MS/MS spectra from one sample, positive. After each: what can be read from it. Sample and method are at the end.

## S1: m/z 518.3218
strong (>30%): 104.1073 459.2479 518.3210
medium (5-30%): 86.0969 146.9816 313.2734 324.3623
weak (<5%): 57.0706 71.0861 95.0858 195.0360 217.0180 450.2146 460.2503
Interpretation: LPC 16:0, C24H50NO7P, [M+Na]+ (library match). Branching and the place of the chain on the backbone are not determined. Eluted at 343 s.
Peak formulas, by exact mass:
518.3210 precursor
459.2479 C21H41NaO7P+ loss of C3H9N
313.2734 C19H37O3+
146.9816 C2H5NaO4P+
104.1073 C5H14NO+
95.0858 C7H11+
86.0969 C5H12N+
71.0861 C5H11+
57.0706 C4H9+

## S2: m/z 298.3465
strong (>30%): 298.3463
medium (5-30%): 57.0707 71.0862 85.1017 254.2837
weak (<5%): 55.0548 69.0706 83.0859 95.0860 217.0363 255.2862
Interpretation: The ion is C20H44N+. Likely class: Organonitrogen compounds. Estimated probability 1.00. Eluted at 356 s.
Peak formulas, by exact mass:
298.3463 precursor
85.1017 C6H13+
71.0862 C5H11+
69.0706 C5H9+
57.0707 C4H9+
55.0548 C4H7+

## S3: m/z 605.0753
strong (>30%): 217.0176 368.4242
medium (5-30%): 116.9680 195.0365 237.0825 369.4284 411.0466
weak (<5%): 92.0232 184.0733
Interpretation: Unassigned. Eluted at 347 s.

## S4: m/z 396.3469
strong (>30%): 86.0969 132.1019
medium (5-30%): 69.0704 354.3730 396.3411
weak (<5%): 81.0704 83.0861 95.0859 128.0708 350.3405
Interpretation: Ion C24H46NO3+, likely [M+H]+ of C24H45NO3; structure open. Estimated probability 0.96. Eluted at 370 s.
Peak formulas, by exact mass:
132.1019 C6H14NO2+
128.0708 C6H10NO2+
86.0969 C5H12N+
69.0704 C5H9+

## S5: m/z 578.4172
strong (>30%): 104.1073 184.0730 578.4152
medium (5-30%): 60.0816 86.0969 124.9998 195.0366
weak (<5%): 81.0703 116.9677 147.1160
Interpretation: Lipid: LPC 22:1 (C30H60NO7P, [M+H]+). Eluted at 386 s.
Peak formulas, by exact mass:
578.4152 precursor
184.0730 C5H15NO4P+
124.9998 C2H6O4P+
104.1073 C5H14NO+
86.0969 C5H12N+
60.0816 C3H10N+

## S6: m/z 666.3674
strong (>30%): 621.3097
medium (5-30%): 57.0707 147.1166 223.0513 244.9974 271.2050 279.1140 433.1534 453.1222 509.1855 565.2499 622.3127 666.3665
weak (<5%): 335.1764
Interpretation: Unassigned. Eluted at 416 s.

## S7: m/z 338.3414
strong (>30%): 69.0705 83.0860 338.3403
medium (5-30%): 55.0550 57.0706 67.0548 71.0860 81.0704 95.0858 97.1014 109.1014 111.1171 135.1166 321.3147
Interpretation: C22H43NO, seen as [M+H]+: FA 22:1 amide. Eluted at 359 s.
Peak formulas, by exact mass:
338.3403 precursor
135.1166 C10H15+
111.1171 C8H15+
109.1014 C8H13+
97.1014 C7H13+
95.0858 C7H11+
83.0860 C6H11+
81.0704 C6H9+
71.0860 C5H11+
69.0705 C5H9+
67.0548 C5H7+
57.0706 C4H9+
55.0550 C4H7+

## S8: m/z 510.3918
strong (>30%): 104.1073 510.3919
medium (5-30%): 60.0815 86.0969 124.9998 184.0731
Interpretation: [M+H]+ of LPC O-18:0, C26H56NO6P; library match, given at the level the spectrum supports. Eluted at 344 s.
Peak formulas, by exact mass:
510.3919 precursor
184.0731 C5H15NO4P+
124.9998 C2H6O4P+
104.1073 C5H14NO+
86.0969 C5H12N+
60.0815 C3H10N+

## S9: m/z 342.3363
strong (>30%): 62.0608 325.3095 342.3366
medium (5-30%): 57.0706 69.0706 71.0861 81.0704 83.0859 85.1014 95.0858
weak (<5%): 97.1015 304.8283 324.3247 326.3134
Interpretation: [M+H]+ of NAE 19:0, C21H43NO2 (rule-based lipid annotation). Eluted at 372 s.
Peak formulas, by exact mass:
342.3366 precursor
97.1015 C7H13+
95.0858 C7H11+
85.1014 C6H13+
83.0859 C6H11+
81.0704 C6H9+
71.0861 C5H11+
69.0706 C5H9+
62.0608 C2H8NO+
57.0706 C4H9+

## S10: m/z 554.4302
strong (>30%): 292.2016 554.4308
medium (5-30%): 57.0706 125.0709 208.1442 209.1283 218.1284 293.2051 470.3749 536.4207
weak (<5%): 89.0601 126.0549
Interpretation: No confident match or formula. Eluted at 352 s.

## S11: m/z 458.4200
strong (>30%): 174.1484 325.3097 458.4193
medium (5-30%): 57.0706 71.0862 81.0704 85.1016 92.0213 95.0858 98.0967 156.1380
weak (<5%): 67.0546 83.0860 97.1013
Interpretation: The ion is C27H56NO4+. Likely class: Fatty Acyls. Estimated probability 0.98. Eluted at 387 s.
Peak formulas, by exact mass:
458.4193 precursor
325.3097 C21H41O2+ loss of C6H15NO2
174.1484 C9H20NO2+
156.1380 C9H18NO+
98.0967 C6H12N+
97.1013 C7H13+
95.0858 C7H11+
85.1016 C6H13+
83.0860 C6H11+
81.0704 C6H9+
71.0862 C5H11+
67.0546 C5H7+
57.0706 C4H9+

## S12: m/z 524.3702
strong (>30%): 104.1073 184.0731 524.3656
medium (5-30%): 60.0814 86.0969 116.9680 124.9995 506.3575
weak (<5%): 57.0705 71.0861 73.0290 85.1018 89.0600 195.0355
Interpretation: lysophosphatidylcholine; LPC 18:0; C26H54NO7P; [M+H]+. Eluted at 382 s.
Peak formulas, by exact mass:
184.0731 C5H15NO4P+
124.9995 C2H6O4P+
104.1073 C5H14NO+
86.0969 C5H12N+
60.0814 C3H10N+

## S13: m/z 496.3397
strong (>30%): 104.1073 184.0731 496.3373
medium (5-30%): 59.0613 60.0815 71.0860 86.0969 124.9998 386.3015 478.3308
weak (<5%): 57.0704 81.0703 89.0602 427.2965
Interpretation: Fragments are those of a lysophosphatidylcholine. Mass fits LPC 16:0, C24H50NO7P, as [M+H]+. Eluted at 342 s.
Peak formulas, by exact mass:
496.3373 precursor
478.3308 C24H49NO6P+ loss of H2O
184.0731 C5H15NO4P+
124.9998 C2H6O4P+
104.1073 C5H14NO+
86.0969 C5H12N+
71.0860 C5H11+
60.0815 C3H10N+
57.0704 C4H9+

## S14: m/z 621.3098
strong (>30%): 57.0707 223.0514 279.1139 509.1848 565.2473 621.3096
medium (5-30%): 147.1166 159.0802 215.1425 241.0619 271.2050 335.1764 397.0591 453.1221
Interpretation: Ion C33H51O7P2+, likely [M+H]+ of C33H50O7P2; structure open. Estimated probability 0.98. Eluted at 416 s.
Peak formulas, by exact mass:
621.3096 precursor
565.2473 C29H43O7P2+ loss of C4H8
509.1848 C25H35O7P2+ loss of C8H16
335.1764 C12H33O6P2+
223.0514 C11H12O3P+
215.1425 C15H19O+
159.0802 C11H11O+
147.1166 C11H15+
57.0707 C4H9+
Candidates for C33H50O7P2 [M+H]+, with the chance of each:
CC(C)(C)c1ccc(OP2OCC3(CO2)COP(=O)(Oc2ccc(C(C)(C)C)cc2C(C)(C)C)OC3)c(C(C)(C)C)c1 0.30
CC(C)(C)c1ccc(OP2(=O)OCC3(CO2)COP(=O)(c2ccc(C(C)(C)C)cc2C(C)(C)C)OC3)c(C(C)(C)C)c1 (in silico) 0.03
none of these 0.67

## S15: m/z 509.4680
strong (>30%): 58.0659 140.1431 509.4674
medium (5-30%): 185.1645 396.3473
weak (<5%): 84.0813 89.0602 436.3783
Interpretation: No annotation. Eluted at 425 s.

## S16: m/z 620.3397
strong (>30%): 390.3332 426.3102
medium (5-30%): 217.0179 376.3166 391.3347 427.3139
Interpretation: No confident match or formula. Eluted at 381 s.

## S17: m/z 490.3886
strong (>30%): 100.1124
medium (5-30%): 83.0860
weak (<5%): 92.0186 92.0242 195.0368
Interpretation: The ion is C30H52NO4+. Estimated probability 0.99. Eluted at 363 s.
Peak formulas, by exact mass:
100.1124 C6H14N+
83.0860 C6H11+

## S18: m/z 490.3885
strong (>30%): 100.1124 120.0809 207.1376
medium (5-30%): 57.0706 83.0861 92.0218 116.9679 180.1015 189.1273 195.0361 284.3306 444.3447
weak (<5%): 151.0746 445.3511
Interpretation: The ion is C30H52NO4+. Estimated probability 0.98. Eluted at 403 s.
Peak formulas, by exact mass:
207.1376 C13H19O2+
189.1273 C13H17O+
180.1015 C10H14NO2+
120.0809 C8H10N+
100.1124 C6H14N+
83.0861 C6H11+
57.0706 C4H9+
Candidates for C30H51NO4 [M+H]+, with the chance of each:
CC(CCC(=O)NC1CCCCC1)C1CCC2C3C(O)CC4CC(O)CCC4(C)C3CC(O)C12C 0.32
CC(CCC(=O)NC1CCCCC1)C1CCC2C3C(O)C(O)C4CC(O)CCC4(C)C3CCC12C (in silico) 0.09
none of these 0.59

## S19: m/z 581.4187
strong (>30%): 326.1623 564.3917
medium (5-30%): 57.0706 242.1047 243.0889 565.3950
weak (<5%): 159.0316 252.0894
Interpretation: No confident match or formula. Eluted at 429 s.

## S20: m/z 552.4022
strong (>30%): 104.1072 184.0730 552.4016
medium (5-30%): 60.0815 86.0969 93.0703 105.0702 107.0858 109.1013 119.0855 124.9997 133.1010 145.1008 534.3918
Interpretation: Lipid: LPC 20:0 (C28H58NO7P, [M+H]+). The spectrum gives chain length, not branching or attachment site. Eluted at 387 s.
Peak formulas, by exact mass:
552.4016 precursor
534.3918 C28H57NO6P+ loss of H2O
184.0730 C5H15NO4P+
145.1008 C11H13+
133.1010 C10H13+
124.9997 C2H6O4P+
119.0855 C9H11+
109.1013 C8H13+
107.0858 C8H11+
105.0702 C8H9+
104.1072 C5H14NO+
93.0703 C7H9+
86.0969 C5H12N+
60.0815 C3H10N+

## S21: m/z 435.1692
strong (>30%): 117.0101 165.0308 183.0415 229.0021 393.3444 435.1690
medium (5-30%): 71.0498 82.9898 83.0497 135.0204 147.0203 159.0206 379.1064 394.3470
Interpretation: Ion C19H33O7P2+, likely [M+H]+ of C19H32O7P2; structure open. Estimated probability 0.93. Eluted at 422 s.
Peak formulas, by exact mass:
435.1690 precursor
229.0021 C5H11O6P2+
165.0308 C5H10O4P+
159.0206 C6H8O3P+
147.0203 C5H8O3P+
135.0204 C4H8O3P+
83.0497 C5H7O+
82.9898 H4O3P+
71.0498 C4H7O+
Candidates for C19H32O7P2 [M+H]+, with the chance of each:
CC(C)(C)c1ccc(OP2OCC(CO)(COP(O)O)CO2)c(C(C)(C)C)c1 (in silico) 0.20
none of these 0.80

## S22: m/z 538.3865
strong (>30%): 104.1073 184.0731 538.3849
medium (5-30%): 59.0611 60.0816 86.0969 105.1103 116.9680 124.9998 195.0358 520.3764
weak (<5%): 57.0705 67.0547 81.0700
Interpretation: lysophosphatidylcholine; LPC 19:0; C27H56NO7P; [M+H]+. Eluted at 345 s.
Peak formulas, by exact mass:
538.3849 precursor
520.3764 C27H55NO6P+ loss of H2O
184.0731 C5H15NO4P+
124.9998 C2H6O4P+
104.1073 C5H14NO+
86.0969 C5H12N+
81.0700 C6H9+
60.0816 C3H10N+
57.0705 C4H9+

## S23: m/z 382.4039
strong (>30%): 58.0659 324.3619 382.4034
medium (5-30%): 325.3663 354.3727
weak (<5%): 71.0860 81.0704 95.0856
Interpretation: The ion is C25H52NO+. Estimated probability 0.98. Eluted at 385 s.
Peak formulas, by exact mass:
382.4034 precursor
354.3727 C23H48NO+ loss of C2H4
81.0704 C6H9+
71.0860 C5H11+
58.0659 C3H8N+
Candidates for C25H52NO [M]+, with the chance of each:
CCCCCCCCCCCCCCCCCCCC[N+](C)(C)CC1CO1 (in silico) 0.09
CCCCCCCCCCCCCCCCCCCC[N+](C)(C)CC(C)=O (in silico) 0.04
none of these 0.87

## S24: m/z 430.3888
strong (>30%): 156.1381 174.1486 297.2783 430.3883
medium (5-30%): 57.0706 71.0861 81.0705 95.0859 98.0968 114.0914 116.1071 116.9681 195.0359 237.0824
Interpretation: Ion C25H52NO4+, likely [M+H]+ of C25H51NO4; structure open. Likely class: Fatty Acyls. Estimated probability 0.94. Eluted at 373 s.
Peak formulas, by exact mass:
430.3883 precursor
174.1486 C9H20NO2+
156.1381 C9H18NO+
116.1071 C6H14NO+
114.0914 C6H12NO+
98.0968 C6H12N+
95.0859 C7H11+
81.0705 C6H9+
71.0861 C5H11+
57.0706 C4H9+
Candidates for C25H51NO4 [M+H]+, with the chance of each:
CCCCCCCCCCCCCCCC(=O)OC(C)CN(CC(C)O)CC(C)O (in silico) 0.19
none of these 0.81

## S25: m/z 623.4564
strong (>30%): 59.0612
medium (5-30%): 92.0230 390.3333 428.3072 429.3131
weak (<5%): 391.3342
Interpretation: Unassigned. Eluted at 384 s.

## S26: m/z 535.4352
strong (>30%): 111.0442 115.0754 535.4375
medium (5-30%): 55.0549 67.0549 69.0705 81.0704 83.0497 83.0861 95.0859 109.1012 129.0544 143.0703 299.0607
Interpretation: The ion is best explained as C33H59O5+. Eluted at 418 s.
Peak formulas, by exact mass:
535.4375 precursor
143.0703 C7H11O3+
129.0544 C6H9O3+
115.0754 C6H11O2+
111.0442 C6H7O2+
109.1012 C8H13+
95.0859 C7H11+
83.0861 C6H11+
83.0497 C5H7O+
81.0704 C6H9+
69.0705 C5H9+
67.0549 C5H7+
55.0549 C4H7+

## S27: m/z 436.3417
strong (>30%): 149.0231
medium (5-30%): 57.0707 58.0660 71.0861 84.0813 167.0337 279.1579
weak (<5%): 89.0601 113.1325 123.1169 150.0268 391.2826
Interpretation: Ion C26H46NO4+, likely [M+NH4]+ of C26H42O4; structure open. Estimated probability 0.91. Eluted at 368 s.
Peak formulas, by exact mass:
167.0337 C8H7O4+
149.0231 C8H5O3+
71.0861 C5H11+
57.0707 C4H9+
Candidates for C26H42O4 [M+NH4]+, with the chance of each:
Dinonyl phthalate, CCCCCCCCCOC(=O)c1ccccc1C(=O)OCCCCCCCCC 0.11
Octyl decyl phthalate, CCCCCCCCCCOC(=O)c1ccccc1C(=O)OCCCCCCCC 0.05
1-O-heptyl 2-O-undecyl benzene-1,2-dicarboxylate, CCCCCCCCCCCOC(=O)c1ccccc1C(=O)OCCCCCCC 0.04
bis(2-ethylheptyl) benzene-1,2-dicarboxylate, CCCCCC(CC)COC(=O)c1ccccc1C(=O)OCC(CC)CCCCC 0.03
none of these 0.77

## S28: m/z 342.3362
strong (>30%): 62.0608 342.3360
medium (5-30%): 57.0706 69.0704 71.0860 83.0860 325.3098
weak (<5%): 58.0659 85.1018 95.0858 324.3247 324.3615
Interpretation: NAE 19:0, C21H43NO2, [M+H]+; N-acylethanolamine by its class-specific fragments. The spectrum gives chain length, not branching or attachment site. Eluted at 428 s.
Peak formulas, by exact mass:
342.3360 precursor
325.3098 C21H41O2+ loss of NH3
85.1018 C6H13+
83.0860 C6H11+
71.0860 C5H11+
69.0704 C5H9+
62.0608 C2H8NO+
57.0706 C4H9+

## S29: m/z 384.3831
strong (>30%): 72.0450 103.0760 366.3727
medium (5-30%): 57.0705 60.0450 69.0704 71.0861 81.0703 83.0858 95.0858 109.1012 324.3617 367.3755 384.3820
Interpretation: Ion C24H50NO2+, likely [M+H]+ of C24H49NO2; structure open. Estimated probability 0.76. Eluted at 364 s.
Peak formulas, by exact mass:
384.3820 precursor
366.3727 C24H48NO+ loss of H2O
109.1012 C8H13+
103.0760 C5H11O2+
95.0858 C7H11+
83.0858 C6H11+
81.0703 C6H9+
72.0450 C3H6NO+
71.0861 C5H11+
69.0704 C5H9+
60.0450 C2H6NO+
57.0705 C4H9+

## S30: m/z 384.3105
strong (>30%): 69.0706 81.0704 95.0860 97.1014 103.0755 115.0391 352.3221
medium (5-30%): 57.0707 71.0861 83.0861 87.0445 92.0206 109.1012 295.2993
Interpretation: The ion is C22H42NO4+. Estimated probability 0.97. Eluted at 375 s.
Peak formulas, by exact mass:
295.2993 C20H39O+ loss of C2H3NO3
115.0391 C5H7O3+
109.1012 C8H13+
103.0755 C5H11O2+
97.1014 C7H13+
95.0860 C7H11+
87.0445 C4H7O2+
83.0861 C6H11+
81.0704 C6H9+
71.0861 C5H11+
69.0706 C5H9+
57.0707 C4H9+

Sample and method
Sample origin: Homo sapiens
Mass spectrometer: Q-Exactive MS
Study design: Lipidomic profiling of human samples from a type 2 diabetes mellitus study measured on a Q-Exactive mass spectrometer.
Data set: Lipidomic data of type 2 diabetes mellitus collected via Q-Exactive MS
Tags: metabolomics
MassIVE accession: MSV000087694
